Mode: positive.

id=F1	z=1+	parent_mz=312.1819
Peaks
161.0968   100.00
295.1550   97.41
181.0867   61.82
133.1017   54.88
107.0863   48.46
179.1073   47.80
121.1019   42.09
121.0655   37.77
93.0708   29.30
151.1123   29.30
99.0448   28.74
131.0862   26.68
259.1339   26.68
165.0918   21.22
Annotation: Likely formula C16H22O5 ([M+NH4]+, ion C16H26NO5+). (p = 0.99). tR 292 s.

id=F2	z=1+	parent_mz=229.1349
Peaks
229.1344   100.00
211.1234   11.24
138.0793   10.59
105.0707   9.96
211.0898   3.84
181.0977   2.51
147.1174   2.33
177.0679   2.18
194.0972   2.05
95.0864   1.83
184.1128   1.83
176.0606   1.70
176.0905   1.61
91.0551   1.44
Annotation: Likely formula C14H16N2O ([M+H]+, ion C14H17N2O+). (p = 0.96). tR 292 s.

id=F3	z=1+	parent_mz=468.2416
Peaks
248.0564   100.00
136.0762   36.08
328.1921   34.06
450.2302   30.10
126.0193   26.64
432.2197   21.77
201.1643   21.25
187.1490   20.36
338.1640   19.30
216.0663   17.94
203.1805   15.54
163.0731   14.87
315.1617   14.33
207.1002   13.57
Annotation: Likely formula C27H33NO6 ([M+H]+, ion C27H34NO6+). (p = 0.92). tR 293 s.

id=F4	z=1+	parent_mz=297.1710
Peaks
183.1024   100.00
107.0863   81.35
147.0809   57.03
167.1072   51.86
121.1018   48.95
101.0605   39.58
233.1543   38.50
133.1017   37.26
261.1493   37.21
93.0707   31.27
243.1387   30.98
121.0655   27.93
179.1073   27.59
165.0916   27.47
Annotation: The ion is C16H25O5+. (p = 0.98). tR 294 s.

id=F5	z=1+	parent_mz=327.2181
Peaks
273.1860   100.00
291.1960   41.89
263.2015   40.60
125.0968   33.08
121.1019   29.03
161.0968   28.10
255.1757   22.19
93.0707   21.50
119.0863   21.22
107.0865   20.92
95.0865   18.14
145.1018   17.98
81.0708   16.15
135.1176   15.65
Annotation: Likely formula C18H30O5 ([M+H]+, ion C18H31O5+). (p = 0.82). tR 294 s.

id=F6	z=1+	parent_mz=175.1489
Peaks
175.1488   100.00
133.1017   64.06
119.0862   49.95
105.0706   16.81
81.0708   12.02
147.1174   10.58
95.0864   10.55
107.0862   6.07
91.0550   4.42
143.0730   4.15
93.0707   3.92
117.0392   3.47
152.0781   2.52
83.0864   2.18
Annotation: The ion is C13H19+. (p = 1.00). tR 295 s.
Possible structures for C13H20O [M+H-H2O]+ (probability): 12% 2,5,5-trimethyl-1,3,6,7-tetrahydronaphthalen-2-ol, CC1(O)CC=C2C(=CCCC2(C)C)C1; 3% CC1=CC2=CC(O)CC(C)(C)C2CC1 (in silico); 85% other

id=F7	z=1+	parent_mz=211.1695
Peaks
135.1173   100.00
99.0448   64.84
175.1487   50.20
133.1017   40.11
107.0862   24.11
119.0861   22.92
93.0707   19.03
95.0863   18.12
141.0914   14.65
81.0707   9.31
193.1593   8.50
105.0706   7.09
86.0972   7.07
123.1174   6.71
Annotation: Likely formula C13H22O2 ([M+H]+, ion C13H23O2+). (p = 0.96). tR 297 s.

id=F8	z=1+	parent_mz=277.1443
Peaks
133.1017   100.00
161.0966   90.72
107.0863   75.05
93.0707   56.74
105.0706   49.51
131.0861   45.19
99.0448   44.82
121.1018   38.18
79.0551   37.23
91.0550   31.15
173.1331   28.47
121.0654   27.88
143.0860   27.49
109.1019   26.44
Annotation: Ion formula probably C16H21O4+. (p = 0.79). tR 301 s.

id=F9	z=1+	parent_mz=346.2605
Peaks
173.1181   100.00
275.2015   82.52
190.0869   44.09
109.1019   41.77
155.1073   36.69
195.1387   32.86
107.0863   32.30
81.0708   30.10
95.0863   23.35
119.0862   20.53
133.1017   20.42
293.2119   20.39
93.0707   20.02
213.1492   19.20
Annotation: Likely formula C18H32O5 ([M+NH4]+, ion C18H36NO5+). Likely class: Fatty Acyls. (p = 0.97). tR 302 s.

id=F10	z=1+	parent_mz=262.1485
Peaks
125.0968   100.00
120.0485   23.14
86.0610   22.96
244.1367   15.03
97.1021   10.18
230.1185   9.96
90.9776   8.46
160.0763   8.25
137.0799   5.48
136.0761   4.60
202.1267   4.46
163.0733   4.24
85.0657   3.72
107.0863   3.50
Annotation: Likely formula C12H23NO3S ([M+H]+, ion C12H24NO3S+). (p = 0.94). tR 303 s.

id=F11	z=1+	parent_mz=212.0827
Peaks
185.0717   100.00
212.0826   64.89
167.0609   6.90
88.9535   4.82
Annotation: Likely formula C12H9N3O ([M+H]+, ion C12H10N3O+). (p = 0.98). tR 306 s.
Possible structures for C12H9N3O [M+H]+ (probability): 25% 9H-Pyrido[3,4-b]indole-1-carboxamide, NC(=O)c1nccc2c1[nH]c1ccccc12; 12% 9H-pyrido[3,4-b]indole-3-carboxamide, NC(=O)c1cc2c(cn1)[nH]c1ccccc12; 63% other

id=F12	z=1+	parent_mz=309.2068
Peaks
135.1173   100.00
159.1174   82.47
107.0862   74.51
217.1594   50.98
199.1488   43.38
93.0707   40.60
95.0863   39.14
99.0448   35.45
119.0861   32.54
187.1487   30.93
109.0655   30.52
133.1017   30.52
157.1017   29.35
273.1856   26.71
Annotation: The ion is C18H29O4+. (p = 1.00). tR 306 s.

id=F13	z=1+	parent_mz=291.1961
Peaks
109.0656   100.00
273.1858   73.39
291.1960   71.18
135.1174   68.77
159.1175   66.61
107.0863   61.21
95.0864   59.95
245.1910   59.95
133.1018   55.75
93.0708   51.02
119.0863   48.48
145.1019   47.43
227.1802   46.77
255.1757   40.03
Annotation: The ion is C18H27O3+. (p = 0.99). tR 307 s.

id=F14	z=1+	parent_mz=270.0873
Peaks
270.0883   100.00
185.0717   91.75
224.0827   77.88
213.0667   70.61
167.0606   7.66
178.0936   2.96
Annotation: Likely formula C14H11N3O3 ([M+H]+, ion C14H12N3O3+). Likely class: Carboxylic acids and derivatives. (p = 1.00). tR 310 s.
Possible structures for C14H11N3O3 [M+H]+ (probability): 13% O=C(O)CNC(=O)c1nccc2c1[nH]c1ccccc12 (in silico); 7% O=C(O)CNC(=O)c1cc2c(cn1)[nH]c1ccccc12 (in silico); 80% other

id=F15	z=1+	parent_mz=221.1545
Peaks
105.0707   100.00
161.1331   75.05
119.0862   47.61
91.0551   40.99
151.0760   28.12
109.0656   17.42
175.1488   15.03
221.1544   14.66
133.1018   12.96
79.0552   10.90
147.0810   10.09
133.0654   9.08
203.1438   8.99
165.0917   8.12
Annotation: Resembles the [M+H-H2O]+ spectrum of Dihydrojasmonic Acid (CCCCCC1C(=O)CCC1CC(=O)O, m/z 195.1380); the precursor differs by +C2H2. Ion formula C14H21O2+. Reads as C2H2 more (two carbons and a double bond). tR 312 s.

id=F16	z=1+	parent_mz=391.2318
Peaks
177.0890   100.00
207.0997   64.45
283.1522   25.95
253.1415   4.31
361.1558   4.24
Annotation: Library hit: Hexa(methoxymethyl)melamine; C15H30N6O6; [M+H]+; COCN(COC)c1nc(N(COC)COC)nc(N(COC)COC)n1. tR 314 s.

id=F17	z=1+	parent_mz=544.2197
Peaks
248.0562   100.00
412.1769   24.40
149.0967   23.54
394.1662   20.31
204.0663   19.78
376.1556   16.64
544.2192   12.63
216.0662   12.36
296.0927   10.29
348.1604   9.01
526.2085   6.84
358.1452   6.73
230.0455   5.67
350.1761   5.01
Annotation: The ion is C28H34NO10+. (p = 0.98). tR 314 s.

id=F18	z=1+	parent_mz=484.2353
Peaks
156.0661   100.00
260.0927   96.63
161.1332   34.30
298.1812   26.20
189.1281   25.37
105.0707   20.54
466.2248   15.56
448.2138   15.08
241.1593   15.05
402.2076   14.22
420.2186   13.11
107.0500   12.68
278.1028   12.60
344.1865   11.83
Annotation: Likely formula C27H33NO7 ([M+H]+, ion C27H34NO7+). (p = 0.88). tR 315 s.

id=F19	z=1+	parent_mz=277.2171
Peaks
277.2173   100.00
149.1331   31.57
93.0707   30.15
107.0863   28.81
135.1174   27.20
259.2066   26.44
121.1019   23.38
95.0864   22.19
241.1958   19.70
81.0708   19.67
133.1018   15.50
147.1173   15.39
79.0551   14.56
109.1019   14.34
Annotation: The ion is C18H29O2+. Likely class: Prenol lipids. (p = 1.00). tR 315 s.

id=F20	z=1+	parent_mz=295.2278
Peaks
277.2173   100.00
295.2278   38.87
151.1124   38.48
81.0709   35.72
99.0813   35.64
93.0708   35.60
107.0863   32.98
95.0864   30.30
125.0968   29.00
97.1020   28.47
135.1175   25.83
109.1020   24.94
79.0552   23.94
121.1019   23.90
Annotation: The ion is C18H31O3+. (p = 1.00). tR 316 s.

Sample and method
Organisms in the study include: Epicoccum, Bacillus
Acquired on: Q Exactive
Study design: Crude extracts of fungal and bacterial strains isolated from citrus trees under high citrus greening (HLB) pressure were profiled by LC-MS. All strains inhibited Liberibacter crescens in vitro. The design has no replicated comparison groups.
Preparation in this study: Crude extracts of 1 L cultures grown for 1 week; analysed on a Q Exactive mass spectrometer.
Run details: setting: light; material: crude extract of culture; time: 1 week
Data set: Florida Citrus Strains crude extracts - 02212020
Repository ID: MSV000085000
